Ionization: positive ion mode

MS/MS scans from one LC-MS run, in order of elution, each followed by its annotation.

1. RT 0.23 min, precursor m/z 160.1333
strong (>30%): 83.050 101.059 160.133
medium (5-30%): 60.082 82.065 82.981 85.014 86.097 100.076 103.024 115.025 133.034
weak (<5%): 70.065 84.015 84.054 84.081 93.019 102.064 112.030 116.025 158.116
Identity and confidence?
Composition C8H18NO2+; not identified further.
Peak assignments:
- 70.065: C4H8N+ (C4H10O2 lost)
- 82.065: C5H8N+ (C3H10O2 lost)
- 83.050: C5H7O+ (C3H11NO lost)
- 84.081: C5H10N+ (C3H8O2 lost)
- 86.097: C5H12N+ (C3H6O2 lost)
- 100.076: C5H10NO+ (C3H8O lost)
- 101.059: C5H9O2+ (C3H9N lost)
- 160.133: C8H18NO2+ (precursor)

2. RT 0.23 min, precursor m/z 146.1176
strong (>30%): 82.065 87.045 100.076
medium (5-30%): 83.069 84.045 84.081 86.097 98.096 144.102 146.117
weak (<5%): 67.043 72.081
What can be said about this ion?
Composition C7H16NO2+; not identified further.
Peak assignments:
- 72.081: C4H10N+ (C3H6O2 lost)
- 82.065: C5H8N+ (C2H8O2 lost)
- 84.045: C4H6NO+ (C3H10O lost)
- 84.081: C5H10N+ (C2H6O2 lost)
- 86.097: C5H12N+ (C2H4O2 lost)
- 87.045: C4H7O2+ (C3H9N lost)
- 98.096: C6H12N+ (CH4O2 lost)
- 100.076: C5H10NO+ (C2H6O lost)
- 146.117: C7H16NO2+ (precursor)

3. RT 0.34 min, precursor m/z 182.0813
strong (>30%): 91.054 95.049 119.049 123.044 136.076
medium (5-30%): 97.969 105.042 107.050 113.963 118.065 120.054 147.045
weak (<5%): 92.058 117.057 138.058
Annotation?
Level 3: C9H11NO3 | [M+H]+ | Tyrosine or isomer | NC(Cc1ccc(O)cc1)C(=O)O.
Peak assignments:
- 91.054: C7H7+ (C2H5NO3 lost)
- 95.049: C6H7O+ (C3H5NO2 lost)
- 107.050: C7H7O+ (C2H5NO2 lost)
- 118.065: C8H8N+ (CH2O2 + H2O lost)
- 119.049: C8H7O+ (CH5NO2 lost)
- 123.044: C7H7O2+ (C2H5NO lost)
- 136.076: C8H10NO+ (CH2O2 lost)
- 147.045: C9H7O2+ (H2O + NH3 lost)

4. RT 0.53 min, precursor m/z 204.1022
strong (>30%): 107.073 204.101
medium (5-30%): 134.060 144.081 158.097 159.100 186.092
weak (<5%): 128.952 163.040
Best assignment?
Composition C12H14NO2+; not identified further.
Peak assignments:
- 107.073: C7H9N+•
- 134.060: C8H8NO+ (C4H6O lost)
- 144.081: C10H10N+ (C2H4O2 lost)
- 158.097: C11H12N+ (CH2O2 lost)
- 186.092: C12H12NO+ (H2O lost)
- 204.101: C12H14NO2+ (precursor)
Structure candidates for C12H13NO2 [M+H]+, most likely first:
- Cc1ccc(Cc2ccc(CO)o2)cn1 (in silico): 0.11
- none of these: 0.89

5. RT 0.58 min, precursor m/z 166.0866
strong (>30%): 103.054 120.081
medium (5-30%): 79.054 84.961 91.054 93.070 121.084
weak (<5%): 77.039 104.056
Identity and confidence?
Neutral formula C9H11NO2 ([M+H]+); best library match Phenylalanine, SMILES NC(Cc1ccccc1)C(=O)O.
Peak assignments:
- 79.054: C6H7+ (piece *c1ccccc1)
- 91.054: C7H7+ benzyl/tropylium
- 93.070: C7H9+ (piece *Cc1ccccc1)
- 103.054: C8H7+ (CH5NO2 lost)
- 120.081: C8H10N+ phenylalanine immonium

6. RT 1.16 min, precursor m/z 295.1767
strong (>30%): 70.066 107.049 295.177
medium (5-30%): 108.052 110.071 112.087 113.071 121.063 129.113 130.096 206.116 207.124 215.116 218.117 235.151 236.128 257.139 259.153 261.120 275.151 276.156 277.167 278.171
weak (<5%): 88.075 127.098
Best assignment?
Likely formula C14H22N4O3 ([M+H]+, ion C14H23N4O3+).
Peak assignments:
- 70.066: C4H8N+
- 88.075: C4H10NO+
- 107.049: C7H7O+
- 110.071: C5H8N3+
- 112.087: C5H10N3+
- 113.071: C5H9N2O+
- 127.098: C5H11N4+
- 129.113: C5H13N4+
- 206.116: C10H14N4O+•
- 207.124: C10H15N4O+ (C4H8O2 lost)
- 218.117: C13H16NO2+ (CH7N3O lost)
- 236.128: C13H18NO3+ (CH5N3 lost)
- 277.167: C14H21N4O2+ (H2O lost)
- 295.177: C14H23N4O3+ (precursor)
Structure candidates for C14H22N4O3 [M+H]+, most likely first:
- N=C(N)NCC(O)CCNC(=O)CCc1ccc(O)cc1 (in silico): 0.14
- N=C(N)NCCC(O)CNC(=O)CCc1ccc(O)cc1 (in silico): 0.05
- none of these: 0.81

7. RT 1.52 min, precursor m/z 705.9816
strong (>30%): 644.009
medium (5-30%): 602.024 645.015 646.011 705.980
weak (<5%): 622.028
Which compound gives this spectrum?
C19H22FKNO20S2+ fits the precursor and fragments; [M+K]+ of C19H22FNO20S2. Structure not assigned.
Peak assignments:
- 602.024: C17H22FKNO17S+
- 622.028: C19H21KNO20+ (HFS2 lost)
- 644.009: C19H22FKO19S+•
- 705.980: C19H22FKNO20S2+ (precursor)

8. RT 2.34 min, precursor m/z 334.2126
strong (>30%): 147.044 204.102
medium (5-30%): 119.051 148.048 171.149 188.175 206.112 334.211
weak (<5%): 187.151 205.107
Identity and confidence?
Likely formula C18H27N3O3 ([M+H]+, ion C18H28N3O3+).
Peak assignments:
- 147.044: C9H7O2+
- 171.149: C9H19N2O+
- 188.175: C9H22N3O+
- 204.102: C12H14NO2+
- 334.211: C18H28N3O3+ (precursor)
Structure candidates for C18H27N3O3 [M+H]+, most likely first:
- CC(=O)NCCCCNCCCNC(=O)C=Cc1ccc(O)cc1 (in silico): 0.16
- CC(=O)NCCCNCCCCNC(=O)C=Cc1ccc(O)cc1 (in silico): 0.08
- none of these: 0.76

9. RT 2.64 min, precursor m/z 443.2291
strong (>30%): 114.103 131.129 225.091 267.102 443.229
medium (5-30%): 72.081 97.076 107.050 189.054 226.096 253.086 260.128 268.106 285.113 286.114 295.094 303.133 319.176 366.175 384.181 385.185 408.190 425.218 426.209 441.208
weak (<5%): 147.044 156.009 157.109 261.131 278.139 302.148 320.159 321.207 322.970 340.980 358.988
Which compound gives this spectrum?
Likely formula C23H30N4O5 ([M+H]+, ion C23H31N4O5+).
Peak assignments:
- 72.081: C4H10N+
- 97.076: C5H9N2+
- 107.050: C7H7O+
- 114.103: C5H12N3+
- 131.129: C5H15N4+
- 147.044: C9H7O2+
- 157.109: C6H13N4O+
- 189.054: C9H7N3O2+•
- 225.091: C15H13O2+
- 253.086: C16H13O3+
- 260.128: C15H18NO3+
- 267.102: C17H15O3+
- 278.139: C15H20NO4+
- 285.113: C17H17O4+
- 319.176: C16H23N4O3+
- 321.207: C19H29O4+
- 384.181: C22H26NO5+ (CH5N3 lost)
- 425.218: C23H29N4O4+ (H2O lost)
- 443.229: C23H31N4O5+ (precursor)

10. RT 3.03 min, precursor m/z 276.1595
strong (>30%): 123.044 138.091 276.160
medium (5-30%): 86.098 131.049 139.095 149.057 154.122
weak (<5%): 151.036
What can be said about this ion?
Likely formula C16H21NO3 ([M+H]+, ion C16H22NO3+).
Peak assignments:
- 123.044: C7H7O2+
- 131.049: C9H7O+
- 138.091: C8H12NO+
- 154.122: C9H16NO+
- 276.160: C16H22NO3+ (precursor)
Structure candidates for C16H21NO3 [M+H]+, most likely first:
- O=C(C=CCCc1ccc(O)c(O)c1)N1CCCCC1 (in silico): 0.19
- none of these: 0.81

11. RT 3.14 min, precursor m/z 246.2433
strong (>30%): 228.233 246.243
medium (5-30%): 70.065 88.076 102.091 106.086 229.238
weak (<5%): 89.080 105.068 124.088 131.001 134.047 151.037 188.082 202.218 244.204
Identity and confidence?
Composition C14H32NO2+; not identified further.
Peak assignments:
- 228.233: C14H30NO+ (H2O lost)
- 246.243: C14H32NO2+ (precursor)

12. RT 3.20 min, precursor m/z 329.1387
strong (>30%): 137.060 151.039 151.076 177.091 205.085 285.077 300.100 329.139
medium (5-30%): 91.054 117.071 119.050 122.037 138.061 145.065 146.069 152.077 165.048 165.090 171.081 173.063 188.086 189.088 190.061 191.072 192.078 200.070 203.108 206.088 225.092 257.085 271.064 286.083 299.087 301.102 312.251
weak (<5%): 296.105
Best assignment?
Composition C19H21O5+; not identified further.
Peak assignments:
- 91.054: C7H7+
- 117.071: C9H9+
- 137.060: C8H9O2+
- 145.065: C10H9O+
- 151.039: C8H7O3+
- 151.076: C9H11O2+
- 171.081: C12H11O+
- 177.091: C11H13O2+
- 203.108: C13H15O2+
- 205.085: C12H13O3+
- 300.100: C17H16O5+•
- 329.139: C19H21O5+ (precursor)
